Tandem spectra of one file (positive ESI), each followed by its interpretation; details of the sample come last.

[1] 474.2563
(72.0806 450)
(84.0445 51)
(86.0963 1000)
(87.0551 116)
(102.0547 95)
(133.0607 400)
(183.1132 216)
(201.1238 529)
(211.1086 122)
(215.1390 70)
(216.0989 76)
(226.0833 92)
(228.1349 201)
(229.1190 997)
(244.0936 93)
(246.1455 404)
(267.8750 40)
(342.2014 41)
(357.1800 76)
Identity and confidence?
The ion is C20H36N5O8+. Confidence 1.00. Retention time: 2.5 min.
Fragment ions: 72.0806 C4H10N+; 84.0445 C4H6NO+; 86.0963 C5H12N+; 87.0551 C3H7N2O+; 102.0547 C4H8NO2+; 133.0607 C4H9N2O3+; 183.1132 C9H15N2O2+; 201.1238 C9H17N2O3+; 215.1390 C10H19N2O3+; 228.1349 C10H18N3O3+; 229.1190 C10H17N2O4+; 244.0936 C9H14N3O5+; 246.1455 C10H20N3O4+; 342.2014 C16H28N3O5+

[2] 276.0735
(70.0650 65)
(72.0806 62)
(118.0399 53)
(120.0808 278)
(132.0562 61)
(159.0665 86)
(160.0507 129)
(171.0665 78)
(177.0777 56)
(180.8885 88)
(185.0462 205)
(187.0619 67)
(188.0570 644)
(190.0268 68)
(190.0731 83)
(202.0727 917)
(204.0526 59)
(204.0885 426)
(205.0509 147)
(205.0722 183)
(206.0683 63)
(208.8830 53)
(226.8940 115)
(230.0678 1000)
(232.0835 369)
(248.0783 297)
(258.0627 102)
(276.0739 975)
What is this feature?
Ion C11H10N5O4+, likely [M+H]+ of C11H9N5O4; structure open. Confidence 0.84. Retention time: 2.5 min.
Fragment ions: 118.0399 C6H4N3+; 120.0808 C8H10N+; 132.0562 C7H6N3+; 159.0665 C8H7N4+; 160.0507 C8H6N3O+; 171.0665 C9H7N4+; 177.0777 C8H9N4O+ loss of C3HNO3; 185.0462 C9H5N4O+ loss of C2H5NO3; 187.0619 C9H7N4O+ loss of C2H3NO3; 188.0570 C8H6N5O+ loss of C3H4O3; 190.0731 C8H8N5O+ loss of C3H2O3; 202.0727 C9H8N5O+ loss of C2H2O3; 204.0885 C9H10N5O+ loss of C2O3; 205.0722 C9H9N4O2+ loss of C2HNO2; 230.0678 C10H8N5O2+ loss of CH2O2; 232.0835 C10H10N5O2+ loss of CO2; 248.0783 C10H10N5O3+ loss of CO; 258.0627 C11H8N5O3+ loss of H2O; 276.0739 C11H10N5O4+ (precursor)

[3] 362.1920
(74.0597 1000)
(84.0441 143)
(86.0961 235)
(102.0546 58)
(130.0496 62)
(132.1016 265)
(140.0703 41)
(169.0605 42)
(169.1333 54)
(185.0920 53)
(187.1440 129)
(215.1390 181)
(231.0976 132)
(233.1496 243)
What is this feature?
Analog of gamma-Glu-Thr-Gly (CC(O)C(NC(=O)CCC(N)C(=O)O)C(=O)NCC(=O)O); mass difference +56.0626, +C4H8. Ion C15H28N3O7+, neutral C15H27N3O7. The scaffold is a hypothesis. Retention time: 2.5 min.
Fragment ions: 74.0597 C3H8NO+; 84.0441 C4H6NO+; 102.0546 C4H8NO2+; 130.0496 C5H8NO3+; 132.1016 C6H14NO2+; 140.0703 C7H10NO2+; 169.0605 C7H9N2O3+; 169.1333 C9H17N2O+; 185.0920 C8H13N2O3+; 215.1390 C10H19N2O3+; 231.0976 C9H15N2O5+; 233.1496 C10H21N2O4+

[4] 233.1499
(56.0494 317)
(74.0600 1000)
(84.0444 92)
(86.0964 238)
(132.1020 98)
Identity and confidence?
The ion is C10H21N2O4+. Confidence 1.00. Retention time: 2.5 min.
Fragment ions: 56.0494 C3H6N+; 74.0600 C3H8NO+; 84.0444 C4H6NO+; 86.0964 C5H12N+; 132.1020 C6H14NO2+

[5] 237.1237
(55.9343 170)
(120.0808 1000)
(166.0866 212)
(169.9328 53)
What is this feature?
Ion C12H17N2O3+, likely [M+H]+ of C12H16N2O3; structure open. Confidence 0.96. Retention time: 2.5 min.
Ranked candidates for C12H16N2O3 [M+H]+: 2-(ethylcarbamoylamino)-3-phenylpropanoic acid, CCNC(=O)NC(Cc1ccccc1)C(=O)O, p=14%; Ala-phe, CC(N)C(=O)NC(Cc1ccccc1)C(=O)O, p=11%; beta-Ala-Phe, NCCC(=O)NC(Cc1ccccc1)C(=O)O, p=5%; none of these, p=70%
Fragment ions: 120.0808 C8H10N+; 166.0866 C9H12NO2+ loss of C3H5NO

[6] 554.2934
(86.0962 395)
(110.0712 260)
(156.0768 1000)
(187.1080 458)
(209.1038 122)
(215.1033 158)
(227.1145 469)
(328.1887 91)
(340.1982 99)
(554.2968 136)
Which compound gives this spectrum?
Ion C24H40N7O8+, likely [M+H]+ of C24H39N7O8; structure open. Confidence 0.99. Retention time: 2.6 min.
Fragment ions: 86.0962 C5H12N+; 110.0712 C5H8N3+; 156.0768 C6H10N3O2+; 187.1080 C8H15N2O3+; 209.1038 C9H13N4O2+; 227.1145 C9H15N4O3+; 328.1887 C16H22N7O+; 340.1982 C15H26N5O4+; 554.2968 C24H40N7O8+ (precursor)

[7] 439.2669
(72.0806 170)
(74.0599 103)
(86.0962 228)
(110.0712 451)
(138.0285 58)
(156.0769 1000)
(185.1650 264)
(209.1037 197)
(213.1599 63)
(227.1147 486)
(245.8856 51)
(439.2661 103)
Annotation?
Ion C20H35N6O5+, likely [M+H]+ of C20H34N6O5; structure open. Confidence 0.99. Retention time: 2.6 min.
Fragment ions: 72.0806 C4H10N+; 74.0599 C3H8NO+; 86.0962 C5H12N+; 110.0712 C5H8N3+; 156.0769 C6H10N3O2+; 185.1650 C10H21N2O+; 209.1037 C9H13N4O2+; 213.1599 C11H21N2O2+; 227.1147 C11H17NO4+•; 439.2661 C20H35N6O5+ (precursor)

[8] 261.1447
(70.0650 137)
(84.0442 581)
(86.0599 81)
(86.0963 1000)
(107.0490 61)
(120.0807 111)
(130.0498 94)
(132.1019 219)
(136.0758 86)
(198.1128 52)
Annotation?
Ion C11H21N2O5+, likely [M+H]+ of C11H20N2O5; structure open. Likely class: Carboxylic acids and derivatives. Confidence 0.98. Retention time: 2.6 min.
Ranked candidates for C11H20N2O5 [M+H]+: Glu-Leu, CC(C)CC(NC(=O)C(N)CCC(=O)O)C(=O)O, p=24%; glutamylisoleucine, CCC(C)C(NC(=O)C(N)CCC(=O)O)C(=O)O, p=6%; none of these, p=70%
Fragment ions: 70.0650 C4H8N+; 84.0442 C4H6NO+; 86.0599 C4H8NO+; 86.0963 C5H12N+; 107.0490 C7H7O+; 120.0807 C8H10N+; 130.0498 C5H8NO3+; 132.1019 C6H14NO2+; 136.0758 C8H10NO+; 198.1128 C10H16NO3+ loss of CH5NO2

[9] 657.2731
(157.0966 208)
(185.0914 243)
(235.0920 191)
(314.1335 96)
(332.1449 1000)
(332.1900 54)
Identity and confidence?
Ion C27H41N6O13+, likely [M+H]+ of C27H40N6O13; structure open. Confidence 0.93. Retention time: 2.7 min.
Ranked candidates for C27H40N6O13 [M+H]+: CC(C)C(NC(=O)C(CC(=O)O)NC(=O)C1CCC(=O)N1)C(=O)N1CCCC1C(=O)NC(CO)C(=O)NC(CCC(=O)O)C(=O)O (in silico), p=22%; none of these, p=78%
Fragment ions: 157.0966 C7H13N2O2+; 185.0914 C8H13N2O3+; 235.0920 C8H15N2O6+; 314.1335 C13H20N3O6+; 332.1449 C13H22N3O7+

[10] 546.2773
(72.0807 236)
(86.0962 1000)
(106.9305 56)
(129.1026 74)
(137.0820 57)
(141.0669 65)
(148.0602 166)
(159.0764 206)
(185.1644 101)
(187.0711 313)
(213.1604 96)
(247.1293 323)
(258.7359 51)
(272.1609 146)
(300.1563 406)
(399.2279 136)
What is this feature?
Ion C23H40N5O10+, likely [M+H]+ of C23H39N5O10; structure open. Confidence 0.96. Retention time: 2.7 min.
Ranked candidates for C23H39N5O10 [M+H]+: CCC(C)C(NC(=O)C(CCC(=O)O)NC(=O)CN)C(=O)NC(C(=O)NC(CCC(=O)O)C(=O)O)C(C)C (in silico), p=13%; none of these, p=87%
Fragment ions: 72.0807 C4H10N+; 86.0962 C5H12N+; 129.1026 C6H13N2O+; 137.0820 C6H9N4+; 148.0602 C5H10NO4+; 159.0764 C6H11N2O3+; 185.1644 C10H21N2O+; 187.0711 C7H11N2O4+; 213.1604 C11H21N2O2+; 247.1293 C10H19N2O5+; 272.1609 C12H22N3O4+

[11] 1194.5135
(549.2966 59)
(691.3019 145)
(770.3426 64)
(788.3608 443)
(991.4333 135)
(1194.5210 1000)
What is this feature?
Unassigned. Retention time: 2.7 min.

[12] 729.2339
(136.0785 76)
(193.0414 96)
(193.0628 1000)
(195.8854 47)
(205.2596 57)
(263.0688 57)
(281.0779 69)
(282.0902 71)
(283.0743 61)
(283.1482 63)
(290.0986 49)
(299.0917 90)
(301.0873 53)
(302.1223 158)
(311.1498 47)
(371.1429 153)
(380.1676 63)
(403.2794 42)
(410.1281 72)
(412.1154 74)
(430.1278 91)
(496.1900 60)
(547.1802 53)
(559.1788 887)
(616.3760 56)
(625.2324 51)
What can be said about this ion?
No confident match or formula. Retention time: 2.8 min.

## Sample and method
Organism or sample type: Burkholderia
Mass spectrometer: Orbitrap ID-X
Extract: methanol pellet extraction
Method: Orbitrap ID-X LC-MS/MS
Study: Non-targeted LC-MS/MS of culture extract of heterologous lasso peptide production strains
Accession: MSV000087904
